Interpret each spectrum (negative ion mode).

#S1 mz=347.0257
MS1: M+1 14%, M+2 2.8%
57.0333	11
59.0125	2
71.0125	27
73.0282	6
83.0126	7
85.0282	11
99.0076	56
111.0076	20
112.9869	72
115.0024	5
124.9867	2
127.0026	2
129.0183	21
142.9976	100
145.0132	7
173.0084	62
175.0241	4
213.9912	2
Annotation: Ion formula C12H11O12-; adduct and structure open. Estimated probability 0.99. Eluted at 280 s. Collision energy 30.
Peaks:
- m/z 175.0241 C6H7O6-
- m/z 173.0084 C6H5O6-
- m/z 145.0132 C5H5O5-
- m/z 142.9976 C5H3O5-
- m/z 129.0183 C5H5O4-
- m/z 115.0024 C4H3O4-
- m/z 112.9869 C4HO4-
- m/z 111.0076 C5H3O3-
- m/z 99.0076 C4H3O3-
- m/z 85.0282 C4H5O2-
- m/z 83.0126 C4H3O2-
- m/z 73.0282 C3H5O2-
- m/z 71.0125 C3H3O2-
- m/z 57.0333 C3H5O-

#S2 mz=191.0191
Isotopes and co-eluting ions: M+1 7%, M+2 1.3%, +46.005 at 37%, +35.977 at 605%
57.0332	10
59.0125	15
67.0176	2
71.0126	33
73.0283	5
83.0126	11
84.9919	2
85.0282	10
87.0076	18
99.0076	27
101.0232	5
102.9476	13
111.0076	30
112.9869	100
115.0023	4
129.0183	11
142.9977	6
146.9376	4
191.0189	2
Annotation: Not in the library, but it fragments like Dehydroascorbic acid (O=C1OC(C(O)CO)C(=O)C1=O) offset by +18.0106 = +H2O. That gives C6H7O7-. The link is tentative. Eluted at 308 s. Collision energy 30.
Peaks:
- m/z 191.0189 C6H7O7- (precursor)
- m/z 142.9977 C5H3O5- (CH4O2 lost)
- m/z 129.0183 C5H5O4- (CH2O3 lost)
- m/z 115.0023 C4H3O4- (C2H4O3 lost)
- m/z 112.9869 C4HO4- (C2H6O3 lost)
- m/z 111.0076 C5H3O3- (CH4O4 lost)
- m/z 101.0232 C4H5O3- (C2H2O4 lost)
- m/z 99.0076 C4H3O3- (C2H4O4 lost)
- m/z 87.0076 C3H3O3-
- m/z 85.0282 C4H5O2-
- m/z 84.9919 C3HO3-
- m/z 83.0126 C4H3O2-
- m/z 73.0283 C3H5O2-
- m/z 71.0126 C3H3O2-
- m/z 67.0176 C4H3O-
- m/z 59.0125 C2H3O2-
- m/z 57.0332 C3H5O-

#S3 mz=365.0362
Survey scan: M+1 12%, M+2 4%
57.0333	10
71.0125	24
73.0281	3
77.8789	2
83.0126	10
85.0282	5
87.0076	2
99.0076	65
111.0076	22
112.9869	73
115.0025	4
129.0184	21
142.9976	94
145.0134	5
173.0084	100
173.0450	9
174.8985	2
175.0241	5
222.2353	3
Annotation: Ion formula C12H13O13-; adduct and structure open. This ion alone may not settle the call. Estimated probability 0.97. Eluted at 255 s. Collision energy 30.
Peaks:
- m/z 175.0241 C6H7O6-
- m/z 173.0450 C7H9O5-
- m/z 173.0084 C6H5O6-
- m/z 145.0134 C5H5O5-
- m/z 142.9976 C5H3O5-
- m/z 129.0184 C5H5O4-
- m/z 112.9869 C4HO4-
- m/z 111.0076 C5H3O3-
- m/z 99.0076 C4H3O3-
- m/z 85.0282 C4H5O2-
- m/z 83.0126 C4H3O2-
- m/z 71.0125 C3H3O2-
- m/z 57.0333 C3H5O-

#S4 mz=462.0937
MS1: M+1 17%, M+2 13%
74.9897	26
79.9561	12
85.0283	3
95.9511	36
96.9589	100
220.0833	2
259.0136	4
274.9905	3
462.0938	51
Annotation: Level 2: 7-methylthioheptyl glucosinolate | C15H29NO9S3 | [M-H]- | CSCCCCCCCC(=NOS(=O)(=O)O)SC1OC(CO)C(O)C(O)C1O Stereochemistry is not determined. Eluted at 307 s. Collision energy 30.
Peaks:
- m/z 462.0938 C15H28NO9S3- (precursor)
- m/z 259.0136 C7H15O4S3-
- m/z 220.0833 C9H18NOS2-
- m/z 96.9589 HO4S- hydrogen sulfate
- m/z 85.0283 C4H5O2-
- m/z 74.9897 C2H3OS-

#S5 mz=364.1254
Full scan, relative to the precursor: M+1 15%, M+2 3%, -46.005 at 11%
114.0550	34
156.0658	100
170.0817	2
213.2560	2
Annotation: Ion formula C14H22NO10-; adduct and structure open. Estimated probability 0.96. Eluted at 307 s. Collision energy 30.
Peaks:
- m/z 156.0658 C7H10NO3-
- m/z 114.0550 C5H8NO2-

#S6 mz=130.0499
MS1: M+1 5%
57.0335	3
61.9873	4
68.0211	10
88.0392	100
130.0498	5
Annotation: Ion formula C5H8NO3-; adduct and structure open. Estimated probability 0.99. Eluted at 284 s. Collision energy 30.
Peaks:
- m/z 130.0498 C5H8NO3- (precursor)
- m/z 88.0392 C3H6NO2- (C2H2O lost)

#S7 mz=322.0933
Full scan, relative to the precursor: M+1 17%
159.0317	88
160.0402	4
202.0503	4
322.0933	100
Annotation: Ion C15H16NO7-, likely [M-H]- of C15H17NO7; structure open. Class: Organooxygen compounds. Estimated probability 0.98. Eluted at 314 s. Collision energy 30.
Peaks:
- m/z 322.0933 C15H16NO7- (precursor)
- m/z 202.0503 C11H8NO3-
- m/z 160.0402 C9H6NO2-
Possible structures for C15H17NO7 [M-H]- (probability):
- OCC1OC(Oc2ccc(O)c3ncccc23)C(O)C(O)C1O, p=46%
- something else, p=54%

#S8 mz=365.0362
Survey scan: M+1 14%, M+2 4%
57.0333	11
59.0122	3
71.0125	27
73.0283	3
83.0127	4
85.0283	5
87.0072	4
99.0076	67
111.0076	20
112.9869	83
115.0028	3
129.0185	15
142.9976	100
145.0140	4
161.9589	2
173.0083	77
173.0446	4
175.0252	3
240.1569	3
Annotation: Ion formula C12H13O13-; adduct and structure open. This ion alone may not settle the call. Estimated probability 0.97. Eluted at 282 s. Collision energy 30.
Peaks:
- m/z 173.0446 C7H9O5-
- m/z 173.0083 C6H5O6-
- m/z 145.0140 C5H5O5-
- m/z 142.9976 C5H3O5-
- m/z 129.0185 C5H5O4-
- m/z 112.9869 C4HO4-
- m/z 111.0076 C5H3O3-
- m/z 99.0076 C4H3O3-
- m/z 87.0072 C3H3O3-
- m/z 85.0283 C4H5O2-
- m/z 71.0125 C3H3O2-
- m/z 57.0333 C3H5O-

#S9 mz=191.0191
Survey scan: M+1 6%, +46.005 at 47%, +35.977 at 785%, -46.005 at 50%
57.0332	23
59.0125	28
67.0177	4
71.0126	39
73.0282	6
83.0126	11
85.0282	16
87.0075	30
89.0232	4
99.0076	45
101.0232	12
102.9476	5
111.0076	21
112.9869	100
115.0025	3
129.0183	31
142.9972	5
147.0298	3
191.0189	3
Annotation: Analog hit: Glucono-1,5-lactone | O=C1OC(CO)C(O)C(O)C1O | [M-H]- | delta +13.9793 | +O -H2. Formula C6H8O7, [M-H]-. The link is tentative. Eluted at 255 s. Collision energy 30.
Peaks:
- m/z 191.0189 C6H7O7- (precursor)
- m/z 142.9972 C5H3O5- (CH4O2 lost)
- m/z 129.0183 C5H5O4- (CH2O3 lost)
- m/z 115.0025 C4H3O4- (C2H4O3 lost)
- m/z 112.9869 C4HO4- (C2H6O3 lost)
- m/z 111.0076 C5H3O3- (CH4O4 lost)
- m/z 101.0232 C4H5O3- (C2H2O4 lost)
- m/z 99.0076 C4H3O3- (C2H4O4 lost)
- m/z 89.0232 C3H5O3-
- m/z 87.0075 C3H3O3-
- m/z 85.0282 C4H5O2-
- m/z 83.0126 C4H3O2-
- m/z 71.0126 C3H3O2-
- m/z 59.0125 C2H3O2-
- m/z 57.0332 C3H5O-

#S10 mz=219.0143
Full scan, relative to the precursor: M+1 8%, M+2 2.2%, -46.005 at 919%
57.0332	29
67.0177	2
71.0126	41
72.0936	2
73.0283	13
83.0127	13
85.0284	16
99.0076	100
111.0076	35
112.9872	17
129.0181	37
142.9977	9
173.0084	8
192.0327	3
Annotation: Ion formula C7H7O8-; adduct and structure open. Estimated probability 0.99. Eluted at 258 s. Collision energy 30.
Peaks:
- m/z 173.0084 C6H5O6- (CH2O2 lost)
- m/z 142.9977 C5H3O5- (C2H4O3 lost)
- m/z 129.0181 C5H5O4- (C2H2O4 lost)
- m/z 112.9872 C4HO4-
- m/z 111.0076 C5H3O3-
- m/z 99.0076 C4H3O3-
- m/z 85.0284 C4H5O2-
- m/z 83.0127 C4H3O2-
- m/z 73.0283 C3H5O2-
- m/z 71.0126 C3H3O2-
- m/z 57.0332 C3H5O-

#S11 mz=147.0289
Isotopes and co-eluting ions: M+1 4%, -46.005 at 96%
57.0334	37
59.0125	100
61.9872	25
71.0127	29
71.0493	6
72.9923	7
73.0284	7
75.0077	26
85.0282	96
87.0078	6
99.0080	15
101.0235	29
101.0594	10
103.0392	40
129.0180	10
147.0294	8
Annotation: Ion formula C5H7O5-; adduct and structure open. Estimated probability 1.00. Eluted at 280 s. Collision energy 30.
Peaks:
- m/z 147.0294 C5H7O5- (precursor)
- m/z 129.0180 C5H5O4- (H2O lost)
- m/z 103.0392 C4H7O3- (CO2 lost)
- m/z 101.0235 C4H5O3- (CH2O2 lost)
- m/z 99.0080 C4H3O3- (CH4O2 lost)
- m/z 87.0078 C3H3O3- (C2H4O2 lost)
- m/z 85.0282 C4H5O2- (CH2O3 lost)
- m/z 75.0077 C2H3O3- (C3H4O2 lost)
- m/z 73.0284 C3H5O2- (C2H2O3 lost)
- m/z 72.9923 C2HO3- (C3H6O2 lost)
- m/z 71.0127 C3H3O2- (C2H4O3 lost)
- m/z 59.0125 C2H3O2- (C3H4O3 lost)
- m/z 57.0334 C3H5O- (C2H2O4 lost)

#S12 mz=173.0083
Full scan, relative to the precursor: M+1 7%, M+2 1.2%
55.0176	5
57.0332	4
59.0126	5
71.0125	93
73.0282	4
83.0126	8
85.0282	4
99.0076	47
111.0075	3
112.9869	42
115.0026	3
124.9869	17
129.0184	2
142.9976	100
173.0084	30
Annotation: Level 2: Dehydroascorbic acid | C6H6O6 | [M-H]- | O=C1OC(C(O)CO)C(=O)C1=O Isomers are not excluded. Eluted at 257 s. Collision energy 30.
Peaks:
- m/z 173.0084 C6H5O6- (precursor)
- m/z 142.9976 C5H3O5- (CH2O lost)
- m/z 129.0184 C5H5O4- (CO2 lost)
- m/z 115.0026 C4H3O4- (C2H2O2 lost)
- m/z 112.9869 C4HO4- (C2H4O2 lost)
- m/z 111.0075 C5H3O3- (CH2O3 lost)
- m/z 99.0076 C4H3O3- (C2H2O3 lost)
- m/z 85.0282 C4H5O2- (C2O4 lost)
- m/z 83.0126 C4H3O2- (C2H2O4 lost)
- m/z 73.0282 C3H5O2- (C3O4 lost)
- m/z 71.0125 C3H3O2-
- m/z 59.0126 C2H3O2- acetate or sugar cross-ring ion
- m/z 57.0332 C3H5O-
- m/z 55.0176 C3H3O-

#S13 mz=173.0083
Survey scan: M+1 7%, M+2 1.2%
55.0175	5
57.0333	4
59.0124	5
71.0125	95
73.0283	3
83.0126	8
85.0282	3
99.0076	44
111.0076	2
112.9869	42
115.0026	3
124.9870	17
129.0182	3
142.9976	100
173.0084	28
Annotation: Putatively Dehydroascorbic acid (C6H6O6, [M-H]-): O=C1OC(C(O)CO)C(=O)C1=O No standard was run, so an isomer is possible. May be an in-source fragment of S8. Eluted at 281 s. Collision energy 30.
Peaks:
- m/z 173.0084 C6H5O6- (precursor)
- m/z 142.9976 C5H3O5- (CH2O lost)
- m/z 129.0182 C5H5O4- (CO2 lost)
- m/z 115.0026 C4H3O4- (C2H2O2 lost)
- m/z 112.9869 C4HO4- (C2H4O2 lost)
- m/z 111.0076 C5H3O3- (CH2O3 lost)
- m/z 99.0076 C4H3O3- (C2H2O3 lost)
- m/z 85.0282 C4H5O2- (C2O4 lost)
- m/z 83.0126 C4H3O2- (C2H2O4 lost)
- m/z 73.0283 C3H5O2- (C3O4 lost)
- m/z 71.0125 C3H3O2-
- m/z 59.0124 C2H3O2- acetate or sugar cross-ring ion
- m/z 57.0333 C3H5O-
- m/z 55.0175 C3H3O-

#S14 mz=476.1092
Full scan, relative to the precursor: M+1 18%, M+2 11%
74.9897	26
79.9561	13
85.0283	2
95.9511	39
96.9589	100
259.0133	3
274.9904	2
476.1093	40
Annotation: C16H31NO9S3, seen as [M-H]-. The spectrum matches (Methylsulfanyl)octyl glucosinolate, CSCCCCCCCCC(=NOS(=O)(=O)O)SC1OC(CO)C(O)C(O)C1O (MSI level 2). Eluted at 288 s. Collision energy 30.
Peaks:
- m/z 476.1093 C16H30NO9S3- (precursor)
- m/z 96.9589 HO4S- hydrogen sulfate
- m/z 85.0283 C4H5O2-
- m/z 74.9897 C2H3OS-

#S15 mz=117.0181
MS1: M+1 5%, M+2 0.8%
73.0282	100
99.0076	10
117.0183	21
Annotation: Ion formula C4H5O4-; adduct and structure open. Estimated probability 1.00. Eluted at 237 s. Collision energy 30.
Peaks:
- m/z 117.0183 C4H5O4- (precursor)
- m/z 99.0076 C4H3O3- (H2O lost)
- m/z 73.0282 C3H5O2- (CO2 lost)

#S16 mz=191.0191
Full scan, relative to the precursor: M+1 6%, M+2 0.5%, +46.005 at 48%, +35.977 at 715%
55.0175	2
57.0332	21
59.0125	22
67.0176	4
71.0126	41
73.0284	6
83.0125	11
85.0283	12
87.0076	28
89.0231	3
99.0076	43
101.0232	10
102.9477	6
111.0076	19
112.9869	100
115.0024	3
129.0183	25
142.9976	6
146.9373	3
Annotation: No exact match. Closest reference: Glucono-1,5-lactone, O=C1OC(CO)C(O)C(O)C1O ([M-H]- 177.0405), shifted by +13.9793 (+O -H2). Ion C6H7O7-, neutral C6H8O7. The scaffold is a hypothesis. Eluted at 283 s. Collision energy 30.
Peaks:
- m/z 142.9976 C5H3O5- (CH4O2 lost)
- m/z 129.0183 C5H5O4- (CH2O3 lost)
- m/z 115.0024 C4H3O4- (C2H4O3 lost)
- m/z 112.9869 C4HO4- (C2H6O3 lost)
- m/z 111.0076 C5H3O3- (CH4O4 lost)
- m/z 101.0232 C4H5O3- (C2H2O4 lost)
- m/z 99.0076 C4H3O3- (C2H4O4 lost)
- m/z 89.0231 C3H5O3-
- m/z 87.0076 C3H3O3-
- m/z 85.0283 C4H5O2-
- m/z 83.0125 C4H3O2-
- m/z 71.0126 C3H3O2-
- m/z 59.0125 C2H3O2-
- m/z 57.0332 C3H5O-
- m/z 55.0175 C3H3O-

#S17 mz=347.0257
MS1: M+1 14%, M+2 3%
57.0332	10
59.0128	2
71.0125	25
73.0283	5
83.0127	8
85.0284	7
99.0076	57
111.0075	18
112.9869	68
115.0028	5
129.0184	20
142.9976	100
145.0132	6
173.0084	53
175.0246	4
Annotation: Ion formula C12H11O12-; adduct and structure open. Estimated probability 0.99. Eluted at 258 s. Collision energy 30.
Peaks:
- m/z 173.0084 C6H5O6-
- m/z 145.0132 C5H5O5-
- m/z 142.9976 C5H3O5-
- m/z 129.0184 C5H5O4-
- m/z 115.0028 C4H3O4-
- m/z 112.9869 C4HO4-
- m/z 111.0075 C5H3O3-
- m/z 99.0076 C4H3O3-
- m/z 85.0284 C4H5O2-
- m/z 83.0127 C4H3O2-
- m/z 73.0283 C3H5O2-
- m/z 71.0125 C3H3O2-
- m/z 57.0332 C3H5O-

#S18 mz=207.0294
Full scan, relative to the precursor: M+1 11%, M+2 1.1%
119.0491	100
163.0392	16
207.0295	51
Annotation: Ion C10H7O5-, likely [M-H]- of C10H8O5; structure open. Estimated probability 0.99. Eluted at 262 s. Collision energy 30.
Peaks:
- m/z 207.0295 C10H7O5- (precursor)
- m/z 163.0392 C9H7O3- (CO2 lost)
- m/z 119.0491 C8H7O- (C2O4 lost)
Possible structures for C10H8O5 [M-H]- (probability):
- 4-(2-carboxyethenyl)-2-hydroxybenzoic acid, O=C(O)C=Cc1ccc(C(=O)O)c(O)c1, p=8%
- 5-[(E)-2-carboxyethenyl]-2-hydroxybenzoic acid, O=C(O)C=Cc1ccc(O)c(C(=O)O)c1, p=4%
- 2-(4-hydroxy-3-oxo-1H-2-benzofuran-1-yl)acetic acid, O=C(O)CC1OC(=O)c2c(O)cccc21, p=4%
- something else, p=84%

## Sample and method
Organism or sample type: Arabidopsis thaliana
Mass spectrometer: Thermo Q Exactive HF hybrid Orbitrap
Method: HILIC amide, negative mode
Material: plant tissue
Data set: Arabidopsis Nit1 knockout metabolomics
Accession: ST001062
